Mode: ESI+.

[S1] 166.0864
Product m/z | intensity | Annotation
166.086 | 100 | C9H12NO2+ (precursor)
136.076 | 19 | C8H10NO+
120.081 | 16 | C8H10N+
148.076 | 10 | C9H10NO+
80.050 | 5 | C5H6N+
138.091 | 5 | C8H12NO+
124.039 | 4 | C6H6NO2+
109.052 | 3 | C6H7NO+•
123.068 | 3 | C7H9NO+•
124.076 | 2 | C7H10NO+
87.045 | 2 | C4H7O2+
108.081 | 2 | C7H10N+
107.049 | 2 | C7H7O+
110.060 | 2 | C6H8NO+
161.012 | 2 | 
96.045 | 2 | C5H6NO+
118.065 | 1 | C8H8N+
142.967 | 1 | 
103.055 | 1 | C8H7+
138.055 | 1 | C7H8NO2+
70.038 | 1 | 
121.065 | 1 | C8H9O+
124.086 | 1 | 
93.070 | 1 | C7H9+
110.097 | 1 | C7H12N+
149.060 | 1 | C9H9O2+
146.060 | 1 | 
95.086 | 1 | 
149.024 | 1 | 
106.066 | 1 | 
79.055 | 1 | 
94.066 | 1 | 
146.042 | 1 | 
91.055 | 1 | 
115.965 | 1 | 
148.039 | 1 | 
-> Ion formula C9H12NO2+; adduct and structure open. Estimated probability 0.99. It comes off at 7.9 min.

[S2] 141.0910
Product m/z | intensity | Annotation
95.086 | 100 | C7H11+
81.071 | 96 | C6H9+
123.044 | 89 | 
95.050 | 78 | C6H7O+
123.081 | 30 | C8H11O+
86.004 | 29 | 
97.065 | 28 | C6H9O+
126.031 | 23 | 
141.091 | 17 | C8H13O2+ (precursor)
116.972 | 16 | 
71.050 | 15 | C4H7O+
79.055 | 14 | C6H7+
99.044 | 13 | C5H7O2+
95.009 | 13 | 
81.034 | 13 | C5H5O+
99.081 | 12 | C6H11O+
85.029 | 10 | C4H5O2+
83.050 | 8 | C5H7O+
109.029 | 8 | 
93.070 | 7 | C7H9+
113.060 | 7 | C6H9O2+
118.968 | 5 | 
113.071 | 4 | 
113.108 | 4 | 
85.065 | 4 | 
99.056 | 4 | 
99.092 | 4 | 
70.066 | 4 | 
105.070 | 4 | 
76.999 | 3 | 
100.025 | 3 | 
96.089 | 3 | 
72.081 | 3 | 
118.035 | 3 | 
98.061 | 3 | 
99.064 | 2 | 
-> C8H13O2+; most likely C8H12O2 as [M+H]+. No structure assigned. Estimated probability 0.93. It comes off at 8.0 min.

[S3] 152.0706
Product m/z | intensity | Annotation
152.070 | 100 | C8H10NO2+ (precursor)
107.049 | 94 | C7H7O+
135.044 | 82 | C8H7O2+
95.050 | 59 | C6H7O+
79.055 | 18 | C6H7+
140.071 | 17 | 
110.060 | 15 | C6H8NO+
134.060 | 11 | C8H8NO+
109.052 | 5 | 
110.035 | 4 | 
128.045 | 4 | 
124.076 | 4 | C7H10NO+
88.005 | 4 | 
106.065 | 4 | C7H8N+
96.045 | 2 | 
96.081 | 2 | C6H10N+
107.086 | 2 | 
91.055 | 2 | 
106.074 | 2 | 
-> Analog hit: 3,4-dihydroxyphenylglycol | OCC(O)c1ccc(O)c(O)c1 | [M+H-H2O]+ | delta -0.9840 | +HN -O. 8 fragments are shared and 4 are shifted. Ion formula C8H10NO2+. The link is tentative. It comes off at 8.0 min.

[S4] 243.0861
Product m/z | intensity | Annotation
155.070 | 100 | C8H11O3+
140.047 | 87 | C7H8O3+•
181.050 | 71 | C9H9O4+
198.128 | 53 | 
91.055 | 32 | C7H7+
193.050 | 27 | C10H9O4+
207.065 | 26 | C11H11O4+
182.080 | 23 | 
165.055 | 21 | C9H9O3+
195.092 | 21 | 
225.076 | 19 | C11H13O5+
137.060 | 19 | C8H9O2+
123.044 | 16 | C7H7O2+
180.042 | 15 | C9H8O4+•
195.065 | 14 | C10H11O4+
243.087 | 14 | C11H15O6+ (precursor)
95.050 | 12 | C6H7O+
179.070 | 12 | C10H11O3+
129.030 | 11 | 
133.029 | 11 | C8H5O2+
109.065 | 10 | C7H9O+
123.081 | 8 | C8H11O+
197.082 | 8 | C10H13O4+
81.070 | 7 | C6H9+
171.065 | 7 | C8H11O4+
70.066 | 7 | 
147.044 | 6 | C9H7O2+
225.102 | 6 | 
86.097 | 6 | 
173.081 | 5 | C8H13O4+
107.049 | 5 | C7H7O+
183.065 | 5 | C9H11O4+
119.049 | 5 | C8H7O+
72.082 | 5 | 
79.055 | 4 | C6H7+
151.075 | 3 | 
-> C11H15O6+; most likely C11H14O6 as [M+H]+. No structure assigned. Likely class: Organooxygen compounds. Estimated probability 0.97. It comes off at 8.0 min.
Chance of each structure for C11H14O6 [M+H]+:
48% 2,3-dihydroxy-1-(4-hydroxy-3,5-dimethoxyphenyl)propan-1-one, COc1cc(C(=O)C(O)CO)cc(OC)c1O
4% methyl 2-hydroxy-2-(4-hydroxy-3,5-dimethoxyphenyl)acetate, COC(=O)C(O)c1cc(OC)c(O)c(OC)c1
48% other

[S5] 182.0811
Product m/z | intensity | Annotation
182.081 | 100 | C9H12NO3+ (precursor)
164.070 | 34 | C9H10NO2+
136.076 | 30 | C8H10NO+
154.086 | 19 | C8H12NO2+
164.107 | 12 | 
122.060 | 11 | C7H8NO+
123.044 | 10 | C7H7O2+
140.070 | 8 | C7H10NO2+
98.061 | 8 | C5H8NO+
84.056 | 7 | 
86.060 | 7 | C4H8NO+
122.068 | 6 | 
97.029 | 6 | C5H5O2+
137.060 | 5 | C8H9O2+
91.055 | 5 | C7H7+
100.076 | 5 | C5H10NO+
112.076 | 5 | C6H10NO+
165.055 | 5 | C9H9O3+
138.055 | 4 | C7H8NO2+
70.066 | 4 | C4H8N+
154.132 | 4 | 
94.066 | 4 | C6H8N+
108.081 | 4 | C7H10N+
123.080 | 4 | C8H11O+
154.012 | 4 | 
119.050 | 3 | C8H7O+
100.040 | 3 | C4H6NO2+
126.055 | 3 | C6H8NO2+
140.107 | 3 | 
154.106 | 3 | 
95.050 | 3 | C6H7O+
93.070 | 3 | C7H9+
154.050 | 3 | C7H8NO3+
125.059 | 3 | 
164.016 | 3 | 
136.039 | 3 | C7H6NO2+
-> Ion formula C9H12NO3+; adduct and structure open. Estimated probability 0.99. It comes off at 8.0 min.

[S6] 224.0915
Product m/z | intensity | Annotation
224.094 | 100 | C11H14NO4+ (precursor)
206.081 | 51 | C11H12NO3+
120.045 | 29 | C7H6NO+
164.070 | 29 | C9H10NO2+
206.154 | 20 | 
207.158 | 19 | 
178.032 | 15 | 
178.086 | 14 | C10H12NO2+
188.070 | 13 | C11H10NO2+
206.117 | 13 | 
136.076 | 12 | C8H10NO+
150.091 | 9 | C9H12NO+
122.060 | 9 | C7H8NO+
160.076 | 8 | C10H10NO+
70.066 | 8 | C4H8N+
165.111 | 7 | 
183.092 | 6 | 
196.116 | 6 | 
154.086 | 5 | C8H12NO2+
162.055 | 5 | C9H8NO2+
176.070 | 5 | C10H10NO2+
82.066 | 5 | C5H8N+
146.060 | 5 | C9H8NO+
164.107 | 5 | 
132.081 | 4 | C9H10N+
110.060 | 4 | C6H8NO+
138.055 | 4 | C7H8NO2+
188.107 | 4 | 
155.975 | 4 | 
108.081 | 4 | C7H10N+
182.081 | 4 | C9H12NO3+
94.066 | 4 | C6H8N+
176.143 | 4 | 
148.075 | 4 | C9H10NO+
178.122 | 4 | 
134.060 | 3 | C8H8NO+
-> Ion formula C11H14NO4+; adduct and structure open. Estimated probability 1.00. It comes off at 8.0 min.

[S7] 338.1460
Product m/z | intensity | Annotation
164.093 | 100 | C7H10N5+
85.029 | 42 | C4H5O2+
161.107 | 16 | C10H13N2+
320.197 | 15 | 
150.091 | 9 | C9H12NO+
127.039 | 8 | C6H7O3+
338.147 | 8 | C14H20N5O5+ (precursor)
97.029 | 7 | C5H5O2+
175.060 | 6 | C7H11O5+
136.062 | 4 | C5H6N5+
115.039 | 3 | 
163.123 | 2 | 
107.061 | 2 | 
175.123 | 2 | 
179.118 | 2 | 
152.071 | 2 | 
253.007 | 2 | 
-> C14H20N5O5+; most likely C14H19N5O5 as [M+H]+. No structure assigned. Likely class: Purine nucleosides. Estimated probability 0.98. It comes off at 8.1 min.

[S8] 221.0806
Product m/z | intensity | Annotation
137.060 | 100 | C8H9O2+
131.049 | 72 | C9H7O+
173.038 | 54 | 
175.075 | 49 | C11H11O2+
147.044 | 25 | C9H7O2+
221.081 | 24 | C12H13O4+ (precursor)
163.075 | 22 | C10H11O2+
161.060 | 21 | C10H9O2+
143.049 | 16 | C10H7O+
189.055 | 15 | C11H9O3+
103.055 | 13 | C8H7+
125.071 | 12 | 
115.055 | 11 | C9H7+
191.070 | 9 | C11H11O3+
99.056 | 8 | 
160.052 | 5 | 
105.070 | 5 | C8H9+
193.134 | 5 | 
203.069 | 4 | 
203.083 | 4 | 
179.069 | 3 | 
122.036 | 3 | 
97.076 | 3 | 
160.075 | 3 | 
119.086 | 3 | 
133.065 | 3 | 
117.070 | 3 | 
147.081 | 3 | 
119.049 | 2 | 
91.055 | 2 | 
176.047 | 2 | 
120.081 | 2 | 
-> Ion formula C12H13O4+; adduct and structure open. Estimated probability 1.00. It comes off at 8.2 min.

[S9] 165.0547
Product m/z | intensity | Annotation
121.029 | 100 | C7H5O2+
149.060 | 32 | 
84.960 | 12 | 
149.107 | 10 | 
73.029 | 8 | C3H5O2+
123.092 | 6 | 
121.065 | 5 | C8H9O+
95.050 | 4 | C6H7O+
102.971 | 4 | 
120.981 | 3 | 
107.086 | 3 | 
125.071 | 3 | 
119.049 | 3 | 
93.070 | 3 | 
111.044 | 2 | 
83.061 | 2 | 
-> Ion formula C9H9O3+; adduct and structure open. Estimated probability 0.98. It comes off at 8.2 min.

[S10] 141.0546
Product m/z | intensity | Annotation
141.055 | 100 | C7H9O3+ (precursor)
95.050 | 20 | C6H7O+
95.086 | 14 | 
97.065 | 10 | C6H9O+
113.060 | 7 | C6H9O2+
123.081 | 6 | 
85.065 | 5 | C5H9O+
86.004 | 5 | 
81.070 | 4 | 
85.029 | 4 | C4H5O2+
116.972 | 3 | 
71.050 | 3 | C4H7O+
95.009 | 2 | 
79.055 | 2 | C6H7+
123.044 | 2 | C7H7O2+
99.044 | 2 | C5H7O2+
75.100 | 2 | 
118.967 | 1 | 
81.034 | 1 | C5H5O+
76.999 | 1 | 
99.081 | 1 | 
113.072 | 1 | 
83.013 | 1 | C4H3O2+
70.066 | 1 | 
93.070 | 1 | 
100.076 | 1 | 
100.025 | 1 | 
83.050 | 1 | 
72.081 | 1 | 
113.096 | 1 | 
71.013 | 1 | 
99.092 | 1 | 
96.089 | 1 | 
109.020 | 1 | 
-> C7H9O3+; most likely C7H8O3 as [M+H]+. No structure assigned. Estimated probability 0.93. It comes off at 8.3 min.
Chance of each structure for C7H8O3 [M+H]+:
17% Furfuryl acetate, CC(=O)OCc1ccco1
83% other

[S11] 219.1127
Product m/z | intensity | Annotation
120.081 | 100 | C8H10N+
219.113 | 15 | C12H15N2O2+ (precursor)
146.096 | 12 | C10H12N+
191.118 | 8 | C11H15N2O+
128.058 | 6 | 
174.091 | 6 | C11H12NO+
91.055 | 4 | C7H7+
103.055 | 2 | 
72.045 | 2 | 
113.035 | 2 | 
-> Ion formula C12H15N2O2+; adduct and structure open. Likely class: Carboxylic acids and derivatives. Estimated probability 1.00. It comes off at 8.3 min.
Chance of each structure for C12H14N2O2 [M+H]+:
46% Cyclo(L-Phe-Ala), CC1NC(=O)C(Cc2ccccc2)NC1=O
54% other

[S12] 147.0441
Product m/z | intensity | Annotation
119.049 | 100 | C8H7O+
147.044 | 85 | C9H7O2+ (precursor)
91.055 | 77 | C7H7+
123.965 | 21 | 
119.086 | 10 | 
92.050 | 7 | 
105.070 | 6 | 
124.015 | 5 | 
129.053 | 5 | 
96.996 | 3 | 
-> Ion formula C9H7O2+; adduct and structure open. Estimated probability 1.00. It comes off at 8.3 min.

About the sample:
MS platform: Q Exactive
Extract: ethyl acetate
Medium: OBA agar
Run type: medium control
Title: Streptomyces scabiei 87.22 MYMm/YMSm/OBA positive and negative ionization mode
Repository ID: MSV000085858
